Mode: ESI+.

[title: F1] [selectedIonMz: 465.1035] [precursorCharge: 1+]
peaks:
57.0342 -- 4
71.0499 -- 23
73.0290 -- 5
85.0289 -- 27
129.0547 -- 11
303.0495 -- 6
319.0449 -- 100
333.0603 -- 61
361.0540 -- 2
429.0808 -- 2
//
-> Level 3: C21H20O12 | [M+H]+ | Myricitrin or isomer | CC1OC(Oc2c(-c3cc(O)c(O)c(O)c3)oc3cc(O)cc(O)c3c2=O)C(O)C(O)C1O. tR 283 s.
Annotated peaks: m/z 429.0808 C21H17O10+; m/z 319.0449 C15H11O8+; m/z 303.0495 C15H11O7+; m/z 129.0547 C6H9O3+; m/z 85.0289 C4H5O2+; m/z 71.0499 C4H7O+; m/z 57.0342 C3H5O+

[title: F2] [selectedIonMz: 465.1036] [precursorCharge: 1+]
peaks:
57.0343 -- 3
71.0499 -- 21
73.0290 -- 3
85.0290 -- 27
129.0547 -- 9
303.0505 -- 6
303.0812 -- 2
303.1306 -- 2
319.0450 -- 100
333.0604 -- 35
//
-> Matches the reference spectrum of Myricitrin. Formula C21H20O12, ion [M+H]+, structure CC1OC(Oc2c(-c3cc(O)c(O)c(O)c3)oc3cc(O)cc(O)c3c2=O)C(O)C(O)C1O. Stereochemistry is not determined. tR 284 s.
Annotated peaks: m/z 319.0450 C15H11O8+; m/z 129.0547 C6H9O3+; m/z 85.0290 C4H5O2+; m/z 71.0499 C4H7O+; m/z 57.0343 C3H5O+

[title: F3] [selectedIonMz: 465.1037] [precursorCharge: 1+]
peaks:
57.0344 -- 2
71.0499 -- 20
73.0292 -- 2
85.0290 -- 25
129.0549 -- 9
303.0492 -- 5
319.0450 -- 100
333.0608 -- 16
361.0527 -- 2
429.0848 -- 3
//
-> [M+H]+, C21H20O12, CC1OC(Oc2c(-c3cc(O)c(O)c(O)c3)oc3cc(O)cc(O)c3c2=O)C(O)C(O)C1O, Myricitrin [level 2] No standard was run, so an isomer is possible. tR 285 s.
Annotated peaks: m/z 429.0848 C21H17O10+; m/z 319.0450 C15H11O8+; m/z 303.0492 C15H11O7+; m/z 129.0549 C6H9O3+; m/z 85.0290 C4H5O2+; m/z 71.0499 C4H7O+; m/z 57.0344 C3H5O+

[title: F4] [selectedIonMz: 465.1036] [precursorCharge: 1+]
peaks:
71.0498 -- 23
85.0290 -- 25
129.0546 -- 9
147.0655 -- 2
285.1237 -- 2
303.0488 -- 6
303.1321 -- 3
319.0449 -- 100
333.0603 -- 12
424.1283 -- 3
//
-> C21H20O12, seen as [M+H]+. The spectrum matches Myricitrin, CC1OC(Oc2c(-c3cc(O)c(O)c(O)c3)oc3cc(O)cc(O)c3c2=O)C(O)C(O)C1O (MSI level 2). Isomers are not excluded. tR 286 s.
Annotated peaks: m/z 319.0449 C15H11O8+; m/z 147.0655 C6H11O4+; m/z 129.0546 C6H9O3+; m/z 85.0290 C4H5O2+; m/z 71.0498 C4H7O+

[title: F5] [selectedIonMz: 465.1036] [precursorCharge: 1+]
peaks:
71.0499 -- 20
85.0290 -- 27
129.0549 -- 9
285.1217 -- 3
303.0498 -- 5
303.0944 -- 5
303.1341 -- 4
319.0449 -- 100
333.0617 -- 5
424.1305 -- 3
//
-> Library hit: Myricitrin; C21H20O12; [M+H]+; c1(O)cc(O)cc2oc(-c3cc(O)c(O)c(O)c3)c(OC3OC(C)C(O)C(O)C3O)c(=O)c12. No standard was run, so an isomer is possible. tR 287 s.
Annotated peaks: m/z 319.0449 C15H11O8+; m/z 129.0549 C6H9O3+; m/z 85.0290 C4H5O2+; m/z 71.0499 C4H7O+

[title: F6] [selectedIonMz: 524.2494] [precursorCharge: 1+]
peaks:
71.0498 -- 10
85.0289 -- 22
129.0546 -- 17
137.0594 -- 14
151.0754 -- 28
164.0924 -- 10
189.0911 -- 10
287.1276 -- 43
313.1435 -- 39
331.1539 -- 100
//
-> C26H34O10, [M+NH4]+: Icariside E4 or an isomer (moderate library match). COc1cc(C2Oc3c(OC)cc(CCCO)cc3C2CO)ccc1OC1OC(C)C(O)C(O)C1O. tR 289 s.
Annotated peaks: m/z 331.1539 C19H23O5+; m/z 313.1435 C19H21O4+; m/z 287.1276 C17H19O4+; m/z 164.0924 C6H14NO4+; m/z 151.0754 C9H11O2+; m/z 137.0594 C8H9O2+; m/z 129.0546 C6H9O3+; m/z 85.0289 C4H5O2+; m/z 71.0498 C4H7O+

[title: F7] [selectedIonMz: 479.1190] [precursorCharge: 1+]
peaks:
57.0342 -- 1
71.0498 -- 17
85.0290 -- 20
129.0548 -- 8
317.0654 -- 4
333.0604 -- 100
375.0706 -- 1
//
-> Composition C22H23O12+; not identified further. (p = 1.00). tR 291 s.
Annotated peaks: m/z 333.0604 C16H13O8+; m/z 317.0654 C16H13O7+; m/z 129.0548 C6H9O3+; m/z 85.0290 C4H5O2+; m/z 71.0498 C4H7O+

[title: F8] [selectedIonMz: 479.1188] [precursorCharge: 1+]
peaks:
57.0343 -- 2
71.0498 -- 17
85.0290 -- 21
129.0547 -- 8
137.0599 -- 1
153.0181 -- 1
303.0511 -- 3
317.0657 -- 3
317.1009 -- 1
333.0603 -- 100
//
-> Composition C22H23O12+; not identified further. (p = 1.00). tR 293 s.
Annotated peaks: m/z 333.0603 C16H13O8+; m/z 129.0547 C6H9O3+; m/z 85.0290 C4H5O2+; m/z 71.0498 C4H7O+

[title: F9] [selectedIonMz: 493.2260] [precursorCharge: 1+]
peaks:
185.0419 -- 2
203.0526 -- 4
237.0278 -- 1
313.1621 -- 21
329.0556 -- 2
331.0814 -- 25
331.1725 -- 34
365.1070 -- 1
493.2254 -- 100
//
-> C20H38NaO12+; most likely C20H38O12 as [M+Na]+. No structure assigned. (p = 0.92). tR 295 s.
Annotated peaks: m/z 493.2254 precursor; m/z 331.1725 C14H28NaO7+; m/z 313.1621 C14H26NaO6+; m/z 203.0526 C6H12NaO6+; m/z 185.0419 C6H10NaO5+

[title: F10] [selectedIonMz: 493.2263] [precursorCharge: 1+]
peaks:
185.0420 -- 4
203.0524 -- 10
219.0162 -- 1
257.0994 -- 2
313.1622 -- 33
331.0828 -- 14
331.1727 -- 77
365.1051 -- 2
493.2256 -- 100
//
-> C20H38NaO12+; most likely C20H38O12 as [M+Na]+. No structure assigned. (p = 0.92). tR 296 s.
Annotated peaks: m/z 493.2256 precursor; m/z 331.1727 C14H28NaO7+; m/z 313.1622 C14H26NaO6+; m/z 203.0524 C6H12NaO6+; m/z 185.0420 C6H10NaO5+

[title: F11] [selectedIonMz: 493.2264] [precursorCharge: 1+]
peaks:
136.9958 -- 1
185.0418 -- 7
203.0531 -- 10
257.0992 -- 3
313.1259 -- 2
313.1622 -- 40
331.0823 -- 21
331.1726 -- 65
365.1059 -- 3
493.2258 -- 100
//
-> C20H38NaO12+; most likely C20H38O12 as [M+Na]+. No structure assigned. (p = 0.92). tR 296 s.
Annotated peaks: m/z 493.2258 precursor; m/z 365.1059 C12H22NaO11+; m/z 331.1726 C14H28NaO7+; m/z 313.1622 C14H26NaO6+; m/z 257.0992 C10H18NaO6+; m/z 203.0531 C6H12NaO6+; m/z 185.0418 C6H10NaO5+

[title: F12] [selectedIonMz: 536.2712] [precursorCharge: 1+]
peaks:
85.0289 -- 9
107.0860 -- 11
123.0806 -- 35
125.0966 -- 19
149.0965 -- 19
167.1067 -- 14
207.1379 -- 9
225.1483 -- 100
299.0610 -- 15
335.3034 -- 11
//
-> C24H42NO12+; most likely C24H38O12 as [M+NH4]+. No structure assigned. (p = 0.96). tR 303 s.
Annotated peaks: m/z 299.0610 C9H15O11+; m/z 225.1483 C13H21O3+; m/z 207.1379 C13H19O2+; m/z 167.1067 C10H15O2+; m/z 149.0965 C10H13O+; m/z 125.0966 C8H13O+; m/z 123.0806 C8H11O+; m/z 107.0860 C8H11+; m/z 85.0289 C4H5O2+
Ranked candidates for C24H38O12 [M+NH4]+: CC(=O)C=CC12OC1(C)CC(OC1OC(COC3OCC(O)(CO)C3O)C(O)C(O)C1O)CC2(C)C (0.23); CC(=O)C=CC12OC(CC1(C)C)CC2(C)OC1OC(COC2OCC(O)(CO)C2O)C(O)C(O)C1O (in silico) (0.03); none of these (0.74)

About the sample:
Organism: Cercis canadensis
Instrument: Orbitrap Fusion
Setting: botanical garden, adult live plants
Data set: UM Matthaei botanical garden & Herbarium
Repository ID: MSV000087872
